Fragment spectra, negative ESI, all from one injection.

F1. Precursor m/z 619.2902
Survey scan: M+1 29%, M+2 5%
333.060 4 C9H18O11P-
315.049 12 C9H16O10P-
303.233 70 C20H31O2-
259.243 11 C19H31-
259.022 5 C6H12O9P-
241.012 41 C6H10O8P-
223.001 13 C6H8O7P-
171.007 5 C3H8O6P-
152.996 100 C3H6O5P-
96.970 4
78.959 21 O3P-
Result: Lipid: LPI 20:4 (C29H49O12P, [M-H]-). tR 12.8 min.

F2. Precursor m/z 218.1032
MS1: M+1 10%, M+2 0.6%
218.103 18 C9H16NO5- (precursor)
146.082 67 C6H12NO3- (*NC(=O)C(O)C(C)(C)CO)
88.040 100 C3H6NO2-
71.050 7 C4H7O- (*C(C)(C)CO)
71.013 12 C3H3O2-
Result: [M-H]-, C9H17NO5, OC(C(=O)NCCC(=O)O)C(C)(C)CO, pantothenic acid [level 2]. Class: Organic oxygen compounds / Organooxygen compounds. tR 12.8 min.

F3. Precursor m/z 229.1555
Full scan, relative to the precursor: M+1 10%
229.156 100 C11H21N2O3- (precursor)
185.166 65 C10H21N2O-
168.139 2
130.087 42 C6H12NO2-
116.072 7 C5H10NO2-
115.088 7 C5H11N2O-
114.092 1
82.066 1
Result: C11H21N2O3-; most likely C11H22N2O3 as [M-H]-. No structure assigned. Likely class: Carboxylic acids and derivatives. tR 14.4 min.
Ranked candidates for C11H22N2O3 [M-H]-: Valylleucine, CC(C)CC(NC(=O)C(N)C(C)C)C(=O)O, p=24%; ValylIsoleucine, CCC(C)C(NC(=O)C(N)C(C)C)C(=O)O, p=15%; Leucylvaline, CC(C)CC(N)C(=O)NC(C(=O)O)C(C)C, p=3%; other, p=58%

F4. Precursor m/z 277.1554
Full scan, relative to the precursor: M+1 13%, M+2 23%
277.156 36 C15H21N2O3- (precursor)
233.166 11 C14H21N2O-
164.072 23 C9H10NO2-
147.045 24 C9H7O2-
129.103 100 C6H13N2O-
91.055 16 C7H7-
Result: The ion is C15H21N2O3-. Likely class: Carboxylic acids and derivatives. tR 13.3 min.

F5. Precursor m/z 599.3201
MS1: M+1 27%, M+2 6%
599.319 9 C27H52O12P- (precursor)
419.258 3
315.049 21 C9H16O10P-
283.264 100 C18H35O2-
282.252 8
281.249 8 C18H33O2-
243.016 3
242.016 2
241.012 54 C6H10O8P-
223.001 3
152.996 70 C3H6O5P-
96.969 4
78.959 14 O3P-
Result: Lipid: LPI 18:0 (C27H53O12P, [M-H]-). tR 13.0 min.

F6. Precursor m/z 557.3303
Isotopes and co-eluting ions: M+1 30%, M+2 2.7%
527.319 91 C24H43N6O7-
357.215 15 C16H29N4O5-
313.225 12 C15H29N4O3-
312.193 16 C15H26N3O4-
300.168 10 C12H22N5O4-
256.203 11 C13H26N3O2-
243.171 15 C12H23N2O3-
243.146 100 C10H19N4O3-
225.136 31 C10H17N4O2-
186.125 14 C8H16N3O2-
181.098 17 C9H13N2O2-
169.098 10 C8H13N2O2-
130.087 48 C6H12NO2-
129.103 9 C6H13N2O-
Result: C25H45N6O8-; most likely C25H46N6O8 as [M-H]-. No structure assigned. tR 13.4 min.

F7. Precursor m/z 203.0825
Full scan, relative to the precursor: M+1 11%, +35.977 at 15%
203.083 59 C11H11N2O2- (precursor)
186.056 5 C11H8NO2-
159.093 24 C10H11N2-
142.066 28 C10H8N-
116.051 100 C8H6N- (*c1c[nH]c2ccccc12)
74.024 72 C2H4NO2- glycinate
72.009 9 C2H2NO2-
Result: Putatively Tryptophan (C11H12N2O2, [M-H]-): NC(Cc1c[nH]c2ccccc12)C(=O)O. Belongs to Organoheterocyclic compounds > Indoles and derivatives. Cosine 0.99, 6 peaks. tR 14.4 min.

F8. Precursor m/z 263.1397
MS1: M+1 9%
263.140 38 C14H19N2O3- (precursor)
219.150 9 C13H19N2O-
164.072 15 C9H10NO2- (*NC(Cc1ccccc1)C(=O)O)
147.045 23 C9H7O2- (*C(Cc1ccccc1)C(=O)O)
115.088 100 C5H11N2O- (*NC(=O)C(N)C(C)C)
91.055 17 C7H7- (*Cc1ccccc1)
Result: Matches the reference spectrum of Valylphenylalanine. Formula C14H20N2O3, ion [M-H]-, structure CC(C)C(N)C(=O)NC(Cc1ccccc1)C(=O)O. Belongs to Carboxylic acids and derivatives. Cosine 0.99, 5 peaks. tR 14.0 min.

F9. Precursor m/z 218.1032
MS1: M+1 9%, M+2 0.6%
218.103 17 C9H16NO5- (precursor)
146.082 65 C6H12NO3- (*NC(=O)C(O)C(C)(C)CO)
88.040 100 C3H6NO2-
71.050 6 C4H7O- (*C(C)(C)CO)
71.013 12 C3H3O2-
Result: Neutral formula C9H17NO5 ([M-H]-); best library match pantothenic acid, SMILES CC(C)(CO)C(O)C(=O)NCCC(=O)O. (Organooxygen compounds). tR 13.0 min.

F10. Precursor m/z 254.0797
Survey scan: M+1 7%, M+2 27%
223.122 8
218.932 7
218.103 72 C9H16NO5-
199.954 6
151.166 7
146.082 31 C6H12NO3- (*NC(=O)C(O)C(C)(C)CO)
88.040 100 C3H6NO2-
71.013 7 C3H3O2-
60.059 5
Result: pantothenic acid, CC(C)(CO)C(O)C(=O)NCCC(=O)O; C9H17NO5, [M+Cl]-. No standard was run. Likely class: Organooxygen compounds. tR 12.8 min.
Ranked candidates for C9H17NO5 [M+Cl]-: pantothenic acid, CC(C)(CO)C(O)C(=O)NCCC(=O)O, p=95%; other, p=5%

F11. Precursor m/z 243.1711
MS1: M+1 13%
243.171 100 C12H23N2O3- (precursor)
199.182 69 C11H23N2O-
182.155 1
130.087 69 C6H12NO2-
129.103 7 C6H13N2O-
114.092 2
82.066 4 C5H8N-
Result: The ion is C12H23N2O3-. Likely class: Carboxylic acids and derivatives. tR 13.6 min.

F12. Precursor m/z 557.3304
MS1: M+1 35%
527.319 86 C24H43N6O7-
357.214 14 C16H29N4O5-
313.225 12 C15H29N4O3-
312.193 15 C15H26N3O4-
300.193 12 C14H26N3O4-
300.168 13 C12H22N5O4-
256.203 9 C13H26N3O2-
243.171 14 C12H23N2O3-
243.146 100 C10H19N4O3-
225.136 31 C10H17N4O2-
186.125 20 C8H16N3O2-
181.098 13 C9H13N2O2-
169.098 8 C8H13N2O2-
130.087 46 C6H12NO2-
Result: C25H45N6O8-; most likely C25H46N6O8 as [M-H]-. No structure assigned. tR 13.7 min.

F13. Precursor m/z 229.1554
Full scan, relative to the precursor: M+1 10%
229.156 100 C11H21N2O3- (precursor)
185.166 73 C10H21N2O-
130.087 23 C6H12NO2-
116.072 28 C5H10NO2-
115.088 3
82.066 3
Result: C11H21N2O3-; most likely C11H22N2O3 as [M-H]-. No structure assigned. Likely class: Carboxylic acids and derivatives. tR 14.5 min.
Ranked candidates for C11H22N2O3 [M-H]-: Valylleucine, CC(C)CC(NC(=O)C(N)C(C)C)C(=O)O, p=24%; ValylIsoleucine, CCC(C)C(NC(=O)C(N)C(C)C)C(=O)O, p=15%; Leucylvaline, CC(C)CC(N)C(=O)NC(C(=O)O)C(C)C, p=3%; other, p=58%

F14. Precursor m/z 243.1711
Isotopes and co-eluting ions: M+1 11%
243.171 100 C12H23N2O3- (precursor)
199.182 69 C11H23N2O-
182.155 4 C11H20NO-
130.087 66 C6H12NO2-
129.103 6 C6H13N2O-
114.092 2
82.066 6 C5H8N-
Result: The ion is C12H23N2O3-. Likely class: Carboxylic acids and derivatives. tR 13.5 min.

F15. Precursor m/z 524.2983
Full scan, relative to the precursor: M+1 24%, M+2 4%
437.268 3 C21H42O7P-
171.007 4 C3H8O6P-
152.996 100 C3H6O5P-
78.959 22 O3P-
Result: Lipid LPS 18:0 (C24H48NO9P, [M-H]-), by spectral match. The spectrum gives chain length, not branching or attachment site. Compound class: lysophosphatidylserine. tR 12.8 min.

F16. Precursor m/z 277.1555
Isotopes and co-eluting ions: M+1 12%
277.156 33 C15H21N2O3- (precursor)
233.166 10 C14H21N2O-
164.072 25 C9H10NO2-
147.045 21 C9H7O2-
129.103 100 C6H13N2O-
112.077 2
91.055 17 C7H7-
Result: The ion is C15H21N2O3-. Likely class: Carboxylic acids and derivatives. tR 13.1 min.

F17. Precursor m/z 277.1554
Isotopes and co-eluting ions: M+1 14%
277.156 38 C15H21N2O3- (precursor)
233.166 10 C14H21N2O-
164.072 22 C9H10NO2-
147.045 26 C9H7O2-
141.103 3
130.087 3
129.103 100 C6H13N2O-
91.055 16 C7H7-
Result: The ion is C15H21N2O3-. Likely class: Carboxylic acids and derivatives. tR 12.9 min.

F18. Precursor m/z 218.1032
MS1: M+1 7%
218.103 18 C9H16NO5- (precursor)
146.082 67 C6H12NO3- (*NC(=O)C(O)C(C)(C)CO)
99.045 2 C5H7O2-
88.040 100 C3H6NO2-
71.050 6 C4H7O- (*C(C)(C)CO)
71.013 12 C3H3O2-
Result: Neutral formula C9H17NO5 ([M-H]-); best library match pantothenic acid, SMILES CC(C)(CO)C(O)C(=O)NCCC(=O)O. Compound class: Organooxygen compounds. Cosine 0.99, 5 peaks. tR 13.1 min.

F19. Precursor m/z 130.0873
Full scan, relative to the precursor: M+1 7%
130.087 100 C6H12NO2- (precursor)
100.945 1
97.905 1
89.893 1
88.040 5 C3H6NO2-
58.029 3 C2H4NO-
Result: The ion is C6H12NO2-. tR 15.0 min.

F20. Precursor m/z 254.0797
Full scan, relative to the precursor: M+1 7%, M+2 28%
218.103 95 C9H16NO5-
195.147 8
147.147 6
146.082 42 C6H12NO3- (*NC(=O)C(O)C(C)(C)CO)
145.862 7
88.040 100 C3H6NO2-
Result: pantothenic acid, CC(C)(CO)C(O)C(=O)NCCC(=O)O; C9H17NO5, [M+Cl]-. No standard was run. Likely class: Organooxygen compounds. tR 12.7 min.
Ranked candidates for C9H17NO5 [M+Cl]-: pantothenic acid, CC(C)(CO)C(O)C(=O)NCCC(=O)O, p=96%; other, p=4%

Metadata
Species: Mus musculus
Instrument: Thermo Exactive Plus Orbitrap
Preparation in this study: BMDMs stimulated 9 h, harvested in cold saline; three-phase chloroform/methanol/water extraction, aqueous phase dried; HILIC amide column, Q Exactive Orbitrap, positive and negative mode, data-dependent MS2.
Material: bone marrow-derived macrophages
Time: 9 h
Method: HILIC, negative mode
Genotype: wild type
Treatment: cystine starvation plus LPS
Dataset: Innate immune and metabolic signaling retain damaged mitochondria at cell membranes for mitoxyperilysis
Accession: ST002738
